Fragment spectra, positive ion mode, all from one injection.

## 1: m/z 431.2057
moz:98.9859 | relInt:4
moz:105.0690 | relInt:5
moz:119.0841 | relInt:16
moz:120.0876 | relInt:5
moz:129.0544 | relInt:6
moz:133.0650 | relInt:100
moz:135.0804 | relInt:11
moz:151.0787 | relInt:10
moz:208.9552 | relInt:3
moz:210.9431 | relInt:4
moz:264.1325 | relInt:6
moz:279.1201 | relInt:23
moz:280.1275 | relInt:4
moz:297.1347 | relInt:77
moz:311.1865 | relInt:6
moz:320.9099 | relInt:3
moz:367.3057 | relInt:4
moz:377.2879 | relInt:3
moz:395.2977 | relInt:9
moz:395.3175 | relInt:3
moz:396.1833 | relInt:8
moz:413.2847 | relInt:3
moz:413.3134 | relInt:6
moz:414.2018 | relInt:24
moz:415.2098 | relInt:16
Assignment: Ion C24H31O7+, likely [M+H]+ of C24H30O7; structure open. Confidence 0.94. RT = 0.6 min.
Peak formulas, by exact mass: 105.0690 C8H9+; 129.0544 C6H9O3+; 133.0650 C9H9O+; 135.0804 C9H11O+; 297.1347 C15H21O6+ loss of C9H10O; 311.1865 C17H27O5+ loss of C7H4O2; 414.2018 C24H30O6+•

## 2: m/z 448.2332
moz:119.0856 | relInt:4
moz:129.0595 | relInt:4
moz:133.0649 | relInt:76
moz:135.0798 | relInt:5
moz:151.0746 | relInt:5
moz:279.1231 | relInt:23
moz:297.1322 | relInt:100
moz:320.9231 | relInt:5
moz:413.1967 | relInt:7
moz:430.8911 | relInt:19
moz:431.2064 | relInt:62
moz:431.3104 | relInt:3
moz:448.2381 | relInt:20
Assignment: Ion C24H34NO7+, likely [M+NH4]+ of C24H30O7; structure open. Confidence 0.96. RT = 0.6 min.
Peak formulas, by exact mass: 133.0649 C9H9O+; 135.0798 C9H11O+; 151.0746 C9H11O2+; 279.1231 C15H19O5+ loss of C9H15NO2; 297.1322 C15H21O6+ loss of C9H13NO; 413.1967 C24H29O6+ loss of H2O + NH3; 431.2064 C24H31O7+ loss of NH3; 448.2381 precursor

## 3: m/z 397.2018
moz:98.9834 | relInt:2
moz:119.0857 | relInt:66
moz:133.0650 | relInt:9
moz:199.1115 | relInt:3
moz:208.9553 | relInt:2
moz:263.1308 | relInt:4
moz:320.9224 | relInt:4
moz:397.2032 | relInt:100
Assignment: The ion is C24H29O5+. Confidence 0.96. RT = 0.7 min.
Peak formulas, by exact mass: 119.0857 C9H11+; 133.0650 C9H9O+; 199.1115 C14H15O+ loss of C10H14O4; 397.2032 precursor
Chance of each structure for C24H30O6 [M+H-H2O]+: Dimethyldibenzylidene sorbitol, Cc1ccc(C2OC3COC(c4ccc(C)c(C)c4)OC3C(C(O)CO)O2)cc1C: 21%; Cc1ccc(C)c(C2OC3COC(c4cc(C)ccc4C)OC3C(C(O)CO)O2)c1: 7%; none of these: 72%

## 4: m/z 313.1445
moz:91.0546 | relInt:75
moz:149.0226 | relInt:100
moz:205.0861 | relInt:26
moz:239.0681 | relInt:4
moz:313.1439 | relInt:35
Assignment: The ion is C19H21O4+. Likely class: Benzene and substituted derivatives. May be an in-source fragment. Confidence 1.00. RT = 1.0 min.
Peak formulas, by exact mass: 91.0546 C7H7+; 149.0226 C8H5O3+ loss of C11H16O; 205.0861 C12H13O3+ loss of C7H8O; 313.1439 precursor

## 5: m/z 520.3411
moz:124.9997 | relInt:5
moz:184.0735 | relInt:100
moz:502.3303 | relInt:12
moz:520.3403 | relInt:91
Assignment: C26H50NO7P, seen as [M+H]+: LPC 18:2. Compound class: lysophosphatidylcholine. RT = 1.1 min.
Peak formulas, by exact mass: 124.9997 C2H6O4P+; 184.0735 C5H15NO4P+; 502.3303 C26H49NO6P+ loss of H2O; 520.3403 precursor

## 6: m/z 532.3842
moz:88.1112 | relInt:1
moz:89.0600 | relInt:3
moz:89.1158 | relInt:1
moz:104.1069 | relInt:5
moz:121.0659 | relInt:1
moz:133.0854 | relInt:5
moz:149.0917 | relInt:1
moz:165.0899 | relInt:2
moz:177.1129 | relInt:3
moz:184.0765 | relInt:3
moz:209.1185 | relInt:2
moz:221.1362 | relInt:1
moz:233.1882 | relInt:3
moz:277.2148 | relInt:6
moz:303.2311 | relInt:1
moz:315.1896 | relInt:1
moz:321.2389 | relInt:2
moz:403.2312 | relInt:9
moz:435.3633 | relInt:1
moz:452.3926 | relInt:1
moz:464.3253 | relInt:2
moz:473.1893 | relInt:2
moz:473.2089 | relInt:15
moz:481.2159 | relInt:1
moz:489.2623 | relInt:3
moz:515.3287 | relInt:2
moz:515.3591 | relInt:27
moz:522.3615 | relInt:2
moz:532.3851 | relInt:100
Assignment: The ion is C28H54NO8+. Likely class: Benzene and substituted derivatives. Confidence 1.00. RT = 1.2 min.
Peak formulas, by exact mass: 121.0659 C8H9O+; 184.0765 C12H10NO+; 209.1185 C12H17O3+; 403.2312 C20H35O8+ loss of C8H19N; 464.3253 C23H46NO8+ loss of C5H8; 515.3591 C28H51O8+ loss of NH3; 532.3851 precursor

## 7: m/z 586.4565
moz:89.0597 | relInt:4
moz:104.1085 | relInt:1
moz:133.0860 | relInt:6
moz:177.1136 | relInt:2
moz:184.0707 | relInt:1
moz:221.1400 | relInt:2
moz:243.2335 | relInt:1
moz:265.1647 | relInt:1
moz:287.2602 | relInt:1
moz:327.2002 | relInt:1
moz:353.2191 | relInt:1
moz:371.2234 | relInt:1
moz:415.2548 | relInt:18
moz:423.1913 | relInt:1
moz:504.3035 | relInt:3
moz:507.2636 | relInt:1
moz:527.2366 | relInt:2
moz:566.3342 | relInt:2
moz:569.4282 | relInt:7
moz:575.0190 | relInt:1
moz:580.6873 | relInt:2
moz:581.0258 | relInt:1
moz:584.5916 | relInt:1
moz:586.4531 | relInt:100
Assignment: Ion C29H64NO10+, likely [M+NH4]+ of C29H60O10; structure open. Likely class: Organooxygen compounds. Confidence 0.92. RT = 1.2 min.
Peak formulas, by exact mass: 89.0597 C4H9O2+; 133.0860 C6H13O3+; 177.1136 C8H17O4+; 221.1400 C10H21O5+; 243.2335 C15H31O2+; 265.1647 C12H25O6+; 287.2602 C17H35O3+; 327.2002 C14H31O8+; 415.2548 C18H39O10+ loss of C11H25N; 569.4282 C29H61O10+ loss of NH3; 586.4531 precursor
Chance of each structure for C29H60O10 [M+NH4]+: CCCCCCCCCCCOCCOCCOCCOCCOCCOCCOCCOCCOCCO: 24%; CCCCCCCCCC(C)OCCOCCOCCOCCOCCOCCOCCOCCOCCO (in silico): 5%; none of these: 71%

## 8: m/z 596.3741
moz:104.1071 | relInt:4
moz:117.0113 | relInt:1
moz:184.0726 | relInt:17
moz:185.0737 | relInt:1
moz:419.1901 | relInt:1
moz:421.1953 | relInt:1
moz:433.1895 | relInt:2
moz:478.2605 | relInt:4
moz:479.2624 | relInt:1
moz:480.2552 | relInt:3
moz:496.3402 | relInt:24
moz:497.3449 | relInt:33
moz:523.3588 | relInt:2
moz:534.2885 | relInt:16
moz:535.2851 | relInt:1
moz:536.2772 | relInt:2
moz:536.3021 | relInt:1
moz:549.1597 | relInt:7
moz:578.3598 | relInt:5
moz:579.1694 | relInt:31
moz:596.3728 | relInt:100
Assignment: Lipid: LPC 24:6 (C32H54NO7P, [M+H]+). RT = 1.7 min.
Peak formulas, by exact mass: 104.1071 C5H14NO+; 184.0726 C5H15NO4P+; 480.2552 C25H39NO6P+ loss of C7H16O; 523.3588 C30H52O5P+ loss of C2H3NO2; 578.3598 C32H53NO6P+ loss of H2O; 596.3728 precursor

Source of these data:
Organism: Rattus norvegicus
Sex: Male
Strain: low capacity runner (LCR)
Material: plasma
Time: 126 week of age
Treatment: untrained control
Method: RP LC-QTOF
Data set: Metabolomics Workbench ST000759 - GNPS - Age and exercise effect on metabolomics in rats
Keywords: Metabolomics Workbench, ST000759, MS analysis
